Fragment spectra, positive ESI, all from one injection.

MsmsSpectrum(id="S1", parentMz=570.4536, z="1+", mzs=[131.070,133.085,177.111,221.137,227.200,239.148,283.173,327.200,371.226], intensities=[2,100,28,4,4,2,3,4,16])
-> Ion C29H64NO9+, likely [M+NH4]+ of C29H60O9; structure open. Likely class: Organooxygen compounds. (p = 0.92). Elutes at 1191 s.
Ranked candidates for C29H60O9 [M+NH4]+: CCCCCCCCCCCC(C)OCCOCCOCCOCCOCCOCCOCCOCCO 27% | CCCCCCCCCCCCCOCCOCCOCCOCCOCCOCCOCCOCCO 18% | not listed 55%
Assigned peaks: 371.226 C16H35O9+ (C13H29N lost) | 327.200 C14H31O8+ | 177.111 C8H17O4+ | 133.085 C6H13O3+

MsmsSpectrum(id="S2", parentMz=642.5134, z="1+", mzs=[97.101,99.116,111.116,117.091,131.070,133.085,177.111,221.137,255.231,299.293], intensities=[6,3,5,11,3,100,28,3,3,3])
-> Ion C33H72NO10+, likely [M+NH4]+ of C33H68O10; structure open. Likely class: Organooxygen compounds. (p = 0.99). Elutes at 1480 s.
Ranked candidates for C33H68O10 [M+NH4]+: CCCCCCCCCCCCCCCOCCOCCOCCOCCOCCOCCOCCOCCOCCO 30% | CCCCCCCCC(C)CCCCCOCCOCCOCCOCCOCCOCCOCCOCCOCCO (in silico) 3% | not listed 67%
Assigned peaks: 177.111 C8H17O4+ | 133.085 C6H13O3+ | 117.091 C6H13O2+ | 111.116 C8H15+ | 97.101 C7H13+

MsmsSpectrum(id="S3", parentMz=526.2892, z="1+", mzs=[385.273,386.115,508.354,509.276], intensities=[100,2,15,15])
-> Level 3: LPE 22:6 | C27H44NO7P | [M+H]+. Elutes at 965 s.
Assigned peaks: 385.273 C25H37O3+ (C2H8NO4P lost)

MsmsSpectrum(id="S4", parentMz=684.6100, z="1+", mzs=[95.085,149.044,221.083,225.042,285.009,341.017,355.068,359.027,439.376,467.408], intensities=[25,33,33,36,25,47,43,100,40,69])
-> Formula only (level 4): ion C41H82NO6+; adduct uncertain. Elutes at 3945 s.
Assigned peaks: 467.408 C29H55O4+ | 439.376 C27H51O4+ | 149.044 C5H9O5+ | 95.085 C7H11+

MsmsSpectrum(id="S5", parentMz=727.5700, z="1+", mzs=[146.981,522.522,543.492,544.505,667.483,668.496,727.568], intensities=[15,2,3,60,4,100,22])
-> Ion C39H81N2NaO6P+, likely [M+Na]+ of C39H81N2O6P; structure open. Likely class: Sphingolipids. (p = 0.94). Elutes at 3156 s.
Assigned peaks: 727.568 C39H81N2NaO6P+ (precursor) | 668.496 C36H72NNaO6P+ (C3H9N lost) | 146.981 C2H5NaO4P+

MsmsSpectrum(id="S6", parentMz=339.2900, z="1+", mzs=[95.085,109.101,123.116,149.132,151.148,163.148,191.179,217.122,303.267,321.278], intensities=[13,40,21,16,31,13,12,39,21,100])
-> The ion is C21H39O3+. (p = 0.99). Elutes at 910 s.
Assigned peaks: 321.278 C21H37O2+ (H2O lost) | 303.267 C21H35O+ (2 H2O lost) | 191.179 C14H23+ (C7H16O3 lost) | 163.148 C12H19+ (C9H20O3 lost) | 151.148 C11H19+ (C10H20O3 lost) | 149.132 C11H17+ (C10H22O3 lost) | 123.116 C9H15+ | 109.101 C8H13+ | 95.085 C7H11+

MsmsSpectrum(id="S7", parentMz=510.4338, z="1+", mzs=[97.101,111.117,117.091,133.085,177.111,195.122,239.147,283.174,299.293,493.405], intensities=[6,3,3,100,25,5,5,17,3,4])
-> Ion C27H60NO7+, likely [M+NH4]+ of C27H56O7; structure open. Likely class: Organooxygen compounds. (p = 1.00). Elutes at 1551 s.
Ranked candidates for C27H56O7 [M+NH4]+: CCCCCCCCCCCCCCCOCCOCCOCCOCCOCCOCCO 45% | not listed 55%
Assigned peaks: 283.174 C12H27O7+ | 239.147 C10H23O6+ | 195.122 C8H19O5+ | 97.101 C7H13+

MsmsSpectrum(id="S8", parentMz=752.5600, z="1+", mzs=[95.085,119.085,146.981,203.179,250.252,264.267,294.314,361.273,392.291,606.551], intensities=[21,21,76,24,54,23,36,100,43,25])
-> The ion is C43H79NO7P+. Likely class: Glycerophospholipids. (p = 0.97). Elutes at 3598 s.
Assigned peaks: 361.273 C23H37O3+ | 294.314 C20H40N+ | 264.267 C18H34N+ | 250.252 C17H32N+ | 203.179 C15H23+ | 119.085 C9H11+ | 95.085 C7H11+

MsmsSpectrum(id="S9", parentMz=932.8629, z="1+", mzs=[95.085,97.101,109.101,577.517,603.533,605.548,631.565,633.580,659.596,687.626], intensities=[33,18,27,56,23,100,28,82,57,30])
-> Level 3: TG 56:2 | C59H110O6 | [M+NH4]+. Elutes at 4337 s.
Assigned peaks: 687.626 C45H83O4+ | 659.596 C43H79O4+ | 633.580 C41H77O4+ | 631.565 C41H75O4+ | 605.548 C39H73O4+ | 603.533 C39H71O4+ | 577.517 C37H69O4+ | 109.101 C8H13+ | 97.101 C7H13+ | 95.085 C7H11+

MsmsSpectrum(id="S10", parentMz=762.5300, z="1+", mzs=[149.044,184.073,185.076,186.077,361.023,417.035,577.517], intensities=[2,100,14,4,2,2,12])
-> Ion C40H77NO10P+, likely [M+H]+ of C40H76NO10P; structure open. Likely class: Glycerophospholipids. (p = 0.97). Elutes at 2054 s.
Assigned peaks: 577.517 C37H69O4+ (C3H8NO6P lost) | 184.073 C5H15NO4P+

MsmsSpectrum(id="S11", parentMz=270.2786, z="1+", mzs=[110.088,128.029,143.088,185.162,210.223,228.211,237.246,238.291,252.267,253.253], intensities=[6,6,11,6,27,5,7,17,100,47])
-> The ion is C17H36NO+. (p = 0.93). Elutes at 1489 s.
Assigned peaks: 253.253 C17H33O+ (NH3 lost) | 252.267 C17H34N+ (H2O lost) | 210.223 C14H28N+ (C3H8O lost)

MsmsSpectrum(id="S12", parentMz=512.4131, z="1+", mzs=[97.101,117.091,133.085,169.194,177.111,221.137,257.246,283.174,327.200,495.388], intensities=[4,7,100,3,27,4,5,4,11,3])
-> Ion C26H58NO8+, likely [M+NH4]+ of C26H54O8; structure open. Likely class: Organooxygen compounds. (p = 0.93). Elutes at 1102 s.
Ranked candidates for C26H54O8 [M+NH4]+: Dodecylheptaglycol, CCCCCCCCCCCCOCCOCCOCCOCCOCCOCCOCCO 38% | CCCCCCCCCCC(C)OCCOCCOCCOCCOCCOCCOCCO (in silico) 4% | CCCCCCCC(CCCC)OCCOCCOCCOCCOCCOCCOCCO 4% | not listed 54%
Assigned peaks: 327.200 C14H31O8+ (C12H27N lost) | 257.246 C16H33O2+ | 177.111 C8H17O4+ | 133.085 C6H13O3+ | 117.091 C6H13O2+

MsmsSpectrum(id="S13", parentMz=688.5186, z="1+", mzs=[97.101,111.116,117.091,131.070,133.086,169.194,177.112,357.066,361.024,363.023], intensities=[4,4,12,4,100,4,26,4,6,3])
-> Ion C34H74NO12+, likely [M+NH4]+ of C34H70O12; structure open. Likely class: Organooxygen compounds. (p = 0.97). Elutes at 1034 s.
Ranked candidates for C34H70O12 [M+NH4]+: CCCCCCCCCCCCOCCOCCOCCOCCOCCOCCOCCOCCOCCOCCOCCO 50% | not listed 50%
Assigned peaks: 177.112 C8H17O4+ | 169.194 C12H25+ | 133.086 C6H13O3+ | 131.070 C6H11O3+ | 117.091 C6H13O2+ | 111.116 C8H15+ | 97.101 C7H13+

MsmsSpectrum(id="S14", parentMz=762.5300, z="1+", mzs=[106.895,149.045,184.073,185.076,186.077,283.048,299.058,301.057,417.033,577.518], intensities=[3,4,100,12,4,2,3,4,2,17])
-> Ion C40H77NO10P+, likely [M+H]+ of C40H76NO10P; structure open. Likely class: Glycerophospholipids. (p = 0.97). Elutes at 1361 s.
Assigned peaks: 577.518 C37H69O4+ (C3H8NO6P lost) | 184.073 C5H15NO4P+

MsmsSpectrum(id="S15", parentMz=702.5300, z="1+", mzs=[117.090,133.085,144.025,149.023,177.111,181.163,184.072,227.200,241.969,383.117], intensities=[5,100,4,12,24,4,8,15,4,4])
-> Ion C35H76NO12+, likely [M+NH4]+ of C35H72O12; structure open. Likely class: Organooxygen compounds. (p = 0.93). Elutes at 1203 s.
Ranked candidates for C35H72O12 [M+NH4]+: CCCCCCCCCCCCCOCCOCCOCCOCCOCCOCCOCCOCCOCCOCCOCCO 13% | CC(C)CCCCCCCCCCOCCOCCOCCOCCOCCOCCOCCOCCOCCOCCOCCO 11% | not listed 76%
Assigned peaks: 227.200 C14H27O2+ | 177.111 C8H17O4+ | 149.023 C8H5O3+ | 133.085 C6H13O3+ | 117.090 C6H13O2+

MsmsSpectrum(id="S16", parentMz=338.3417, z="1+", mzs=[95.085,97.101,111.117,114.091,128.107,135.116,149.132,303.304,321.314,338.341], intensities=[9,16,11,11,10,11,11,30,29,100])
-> Lipid FA 22:1 amide (C22H43NO, [M+H]+); chains and positions are not fixed. (p = 0.98). Elutes at 2364 s.
Assigned peaks: 338.341 C22H44NO+ (precursor) | 321.314 C22H41O+ (NH3 lost) | 303.304 C22H39+ (H2O + NH3 lost) | 149.132 C11H17+ (C11H27NO lost) | 135.116 C10H15+ | 128.107 C7H14NO+ | 114.091 C6H12NO+ | 111.117 C8H15+ | 97.101 C7H13+ | 95.085 C7H11+

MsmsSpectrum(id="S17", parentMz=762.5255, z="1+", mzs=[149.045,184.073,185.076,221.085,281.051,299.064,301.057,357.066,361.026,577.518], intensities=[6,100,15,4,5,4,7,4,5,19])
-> Ion C40H77NO10P+, likely [M+H]+ of C40H76NO10P; structure open. Likely class: Glycerophospholipids. (p = 0.92). Elutes at 1239 s.
Assigned peaks: 577.518 C37H69O4+ (C3H8NO6P lost) | 299.064 C13H16O6P+ | 184.073 C5H15NO4P+ | 149.045 C5H9O5+

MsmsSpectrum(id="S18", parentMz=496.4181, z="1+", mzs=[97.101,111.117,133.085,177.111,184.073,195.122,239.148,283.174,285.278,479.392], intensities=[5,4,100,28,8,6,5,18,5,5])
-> Ion C26H58NO7+, likely [M+NH4]+ of C26H54O7; structure open. Likely class: Organooxygen compounds. (p = 0.94). Elutes at 1408 s.
Ranked candidates for C26H54O7 [M+NH4]+: 3,6,9,12,15,18-Hexaoxadotriacontan-1-ol, CCCCCCCCCCCCCCOCCOCCOCCOCCOCCOCCO 43% | CCCCCCCCCCCCC(C)OCCOCCOCCOCCOCCOCCO (in silico) 7% | not listed 50%
Assigned peaks: 479.392 C26H55O7+ (NH3 lost) | 283.174 C12H27O7+ | 239.148 C10H23O6+ | 195.122 C8H19O5+ | 111.117 C8H15+ | 97.101 C7H13+

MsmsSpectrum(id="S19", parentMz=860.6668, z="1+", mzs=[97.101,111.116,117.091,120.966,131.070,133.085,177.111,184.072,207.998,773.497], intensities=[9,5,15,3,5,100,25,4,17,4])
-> Ion C44H94NO14+, likely [M+NH4]+ of C44H90O14; structure open. Likely class: Organooxygen compounds. (p = 0.91). Elutes at 1850 s.
Ranked candidates for C44H90O14 [M+NH4]+: CCCCCCCCCCCCCCCCCCOCCOCCOCCOCCOCCOCCOCCOCCOCCOCCOCCOCCOCCO 52% | not listed 48%
Assigned peaks: 177.111 C8H17O4+ | 133.085 C6H13O3+ | 131.070 C6H11O3+ | 117.091 C6H13O2+ | 111.116 C8H15+ | 97.101 C7H13+

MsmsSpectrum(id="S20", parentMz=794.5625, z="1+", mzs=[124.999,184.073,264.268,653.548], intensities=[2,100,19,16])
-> The ion is C45H81NO8P+. Likely class: Glycerophospholipids. (p = 0.99). Elutes at 3424 s.
Assigned peaks: 653.548 C43H73O4+ (C2H8NO4P lost) | 264.268 C18H34N+ | 184.073 C5H15NO4P+

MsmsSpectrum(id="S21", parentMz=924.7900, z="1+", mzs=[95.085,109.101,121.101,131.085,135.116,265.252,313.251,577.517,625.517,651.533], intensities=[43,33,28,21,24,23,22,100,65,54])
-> Ion C59H106NO6+, likely [M+NH4]+ of C59H102O6; structure open. Likely class: Glycerolipids. (p = 1.00). Elutes at 4205 s.
Assigned peaks: 651.533 C43H71O4+ | 625.517 C41H69O4+ | 577.517 C37H69O4+ | 313.251 C22H33O+ | 265.252 C18H33O+ | 135.116 C10H15+ | 131.085 C10H11+ | 121.101 C9H13+ | 109.101 C8H13+ | 95.085 C7H11+

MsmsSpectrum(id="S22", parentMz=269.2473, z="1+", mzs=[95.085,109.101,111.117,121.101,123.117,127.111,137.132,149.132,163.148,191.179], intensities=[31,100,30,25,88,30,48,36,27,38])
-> Ion C17H33O2+, likely [M+H]+ of C17H32O2; structure open. (p = 0.84). Elutes at 755 s.
Assigned peaks: 191.179 C14H23+ (C3H10O2 lost) | 137.132 C10H17+ (C7H16O2 lost) | 127.111 C8H15O+ (C9H18O lost) | 123.117 C9H15+ (C8H18O2 lost) | 121.101 C9H13+ (C8H20O2 lost) | 111.117 C8H15+ (C9H18O2 lost) | 109.101 C8H13+ (C9H20O2 lost) | 95.085 C7H11+ (C10H22O2 lost)

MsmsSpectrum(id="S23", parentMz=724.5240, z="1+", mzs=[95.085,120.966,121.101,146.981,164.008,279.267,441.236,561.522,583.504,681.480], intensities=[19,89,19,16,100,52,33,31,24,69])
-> The ion is C39H76NNaO7P+. Likely class: Glycerophospholipids. (p = 0.95). Elutes at 3490 s.
Assigned peaks: 681.480 C37H71NaO7P+ (C2H5N lost) | 583.504 C37H68NaO3+ (C2H8NO4P lost) | 441.236 C21H39NaO6P+ | 164.008 C2H8NNaO4P+ | 146.981 C2H5NaO4P+ | 121.101 C9H13+ | 95.085 C7H11+

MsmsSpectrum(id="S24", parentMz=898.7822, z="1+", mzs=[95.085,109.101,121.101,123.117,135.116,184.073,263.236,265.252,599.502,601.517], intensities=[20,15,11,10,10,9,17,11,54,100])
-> [M+NH4]+ of TG 54:5, C57H100O6 (rule-based lipid annotation). Elutes at 4183 s.
Assigned peaks: 601.517 C39H69O4+ | 599.502 C39H67O4+ | 265.252 C18H33O+ | 263.236 C18H31O+ | 135.116 C10H15+ | 123.117 C9H15+ | 121.101 C9H13+ | 109.101 C8H13+ | 95.085 C7H11+

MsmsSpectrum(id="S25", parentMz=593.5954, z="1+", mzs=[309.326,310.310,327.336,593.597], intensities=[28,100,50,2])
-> Ion C38H77N2O2+, likely [M+H]+ of C38H76N2O2; structure open. Likely class: Fatty Acyls. (p = 0.99). Elutes at 3751 s.
Ranked candidates for C38H76N2O2 [M+H]+: CCCCCCCCCCCCCCCCCC(=O)NCCNC(=O)CCCCCCCCCCCCCCCCC 55% | not listed 45%
Assigned peaks: 593.597 C38H77N2O2+ (precursor) | 327.336 C20H43N2O+ | 310.310 C20H40NO+ | 309.326 C20H41N2+

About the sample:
Source: Homo sapiens
MS platform: LTQ Orbitrap Velos
Preparation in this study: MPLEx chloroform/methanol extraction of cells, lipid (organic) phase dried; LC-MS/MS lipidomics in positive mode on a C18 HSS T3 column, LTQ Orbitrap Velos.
Sample: method: lipidomics LC-MS/MS, HSST3 column, positive mode; time: 36 h; material: primary lung fibroblasts; treatment: icMERS-CoV infection
Title: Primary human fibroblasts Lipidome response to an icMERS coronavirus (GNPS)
